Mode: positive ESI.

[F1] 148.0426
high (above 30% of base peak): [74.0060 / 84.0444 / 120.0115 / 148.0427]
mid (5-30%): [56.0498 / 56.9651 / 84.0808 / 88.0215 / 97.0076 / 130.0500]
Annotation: Ion formula probably C5H10NO2S+. Likely class: Carboxylic acids and derivatives. (p = 0.90). Retention time: 1.4 min.
Peak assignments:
  56.0498 = C3H6N+ (C2H4O2S lost)
  74.0060 = C2H4NS+ (C3H6O2 lost)
  84.0444 = C4H6NO+ (CH4OS lost)
  84.0808 = C5H10N+ (O2S lost)
  88.0215 = C3H6NS+ (C2H4O2 lost)
  120.0115 = C3H6NO2S+ (C2H4 lost)
  148.0427 = C5H10NO2S+ precursor

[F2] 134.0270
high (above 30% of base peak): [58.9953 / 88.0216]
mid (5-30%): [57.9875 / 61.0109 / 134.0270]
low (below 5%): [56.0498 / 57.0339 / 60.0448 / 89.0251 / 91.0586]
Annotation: C4H7NO2S, seen as [M+H]+. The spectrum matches Thiazolidine-4-carboxylic acid, O=C(O)C1CSCN1 (MSI level 2). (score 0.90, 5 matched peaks). Retention time: 1.3 min.
Peak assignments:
  58.9953 = C2H3S+ (C2H5NO2 lost)
  61.0109 = C2H5S+ (C2H3NO2 lost)
  88.0216 = C3H6NS+ (CH2O2 lost)
  134.0270 = C4H8NO2S+ precursor

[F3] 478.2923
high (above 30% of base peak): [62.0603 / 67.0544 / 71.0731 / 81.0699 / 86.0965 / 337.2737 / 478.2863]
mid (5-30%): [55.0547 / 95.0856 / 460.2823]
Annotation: Fragments are those of a lysophosphatidylethanolamine. Mass fits LPE 18:2, C23H44NO7P, as [M+H]+. Retention time: 12.1 min.
Peak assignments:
  55.0547 = C4H7+
  62.0603 = C2H8NO+
  67.0544 = C5H7+
  81.0699 = C6H9+
  95.0856 = C7H11+
  337.2737 = C21H37O3+
  460.2823 = C23H43NO6P+ (H2O lost)

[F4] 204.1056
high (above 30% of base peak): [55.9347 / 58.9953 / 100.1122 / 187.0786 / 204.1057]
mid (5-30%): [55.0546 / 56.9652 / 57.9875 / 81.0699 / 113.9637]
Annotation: Ion C9H18NO2S+, likely [M+H]+ of C9H17NO2S; structure open. Likely class: Carboxylic acids and derivatives. (p = 0.94). Retention time: 6.4 min.
Peak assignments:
  55.0546 = C4H7+
  58.9953 = C2H3S+
  81.0699 = C6H9+
  100.1122 = C6H14N+
  187.0786 = C9H15O2S+ (NH3 lost)
  204.1057 = C9H18NO2S+ precursor
Ranked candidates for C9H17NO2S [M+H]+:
  2-pentyl-1,3-thiazolidine-4-carboxylic acid, CCCCCC1NC(C(=O)O)CS1, p=0.27
  2-pentan-2-yl-1,3-thiazolidine-4-carboxylic acid, CCCC(C)C1NC(C(=O)O)CS1, p=0.07
  other, p=0.66

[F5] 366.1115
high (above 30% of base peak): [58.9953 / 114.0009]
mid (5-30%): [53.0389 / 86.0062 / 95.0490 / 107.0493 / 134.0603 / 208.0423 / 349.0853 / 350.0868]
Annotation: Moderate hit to Amoxicillin, CC1(C)SC2C(NC(=O)C(N)c3ccc(O)cc3)C(=O)N2C1C(=O)O; C16H19N3O5S as [M+H]+. The formula is firmer than the structure. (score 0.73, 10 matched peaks). Retention time: 3.9 min.
Peak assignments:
  53.0389 = C4H5+
  58.9953 = C2H3S+
  86.0062 = C3H4NS+
  107.0493 = C7H7O+
  114.0009 = C4H4NOS+
  134.0603 = C8H8NO+
  208.0423 = C10H10NO2S+
  349.0853 = C16H17N2O5S+ (NH3 lost)

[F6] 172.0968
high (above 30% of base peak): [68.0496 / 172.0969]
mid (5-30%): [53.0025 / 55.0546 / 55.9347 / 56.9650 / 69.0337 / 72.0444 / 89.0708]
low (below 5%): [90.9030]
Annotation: The ion is C8H14NO3+. (p = 0.99). Retention time: 2.2 min.
Peak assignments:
  53.0025 = C3HO+
  55.0546 = C4H7+
  68.0496 = C4H6N+
  69.0337 = C4H5O+
  72.0444 = C3H6NO+
  172.0969 = C8H14NO3+ precursor

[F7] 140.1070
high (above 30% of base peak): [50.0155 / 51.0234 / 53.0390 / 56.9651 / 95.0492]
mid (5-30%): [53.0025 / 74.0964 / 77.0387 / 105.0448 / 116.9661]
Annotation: The ion is C8H14NO+. (p = 0.95). Retention time: 6.9 min.
Peak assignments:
  50.0155 = C4H2+•
  51.0234 = C4H3+ (C4H11NO lost)
  53.0025 = C3HO+ (C5H13N lost)
  53.0390 = C4H5+ (C4H9NO lost)
  74.0964 = C4H12N+ (C4H2O lost)
  77.0387 = C6H5+ (C2H9NO lost)
  95.0492 = C6H7O+ (C2H7N lost)

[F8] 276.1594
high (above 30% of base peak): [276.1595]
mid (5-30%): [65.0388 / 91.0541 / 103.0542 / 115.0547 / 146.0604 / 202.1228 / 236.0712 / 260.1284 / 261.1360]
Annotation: Ion C16H22NO3+, likely [M+H]+ of C16H21NO3; structure open. Likely class: Benzoxazoles. (p = 0.94). Retention time: 12.0 min.
Peak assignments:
  65.0388 = C5H5+
  91.0541 = C7H7+
  103.0542 = C8H7+
  115.0547 = C9H7+
  146.0604 = C9H8NO+
  202.1228 = C13H16NO+ (C3H6O2 lost)
  260.1284 = C15H18NO3+ (CH4 lost)
  261.1360 = C15H19NO3+•
  276.1595 = C16H22NO3+ precursor

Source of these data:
Organism or sample type: Homo sapiens
Instrument: Q Exactive
Material: plasma
Clinical group: first episode psychosis
Data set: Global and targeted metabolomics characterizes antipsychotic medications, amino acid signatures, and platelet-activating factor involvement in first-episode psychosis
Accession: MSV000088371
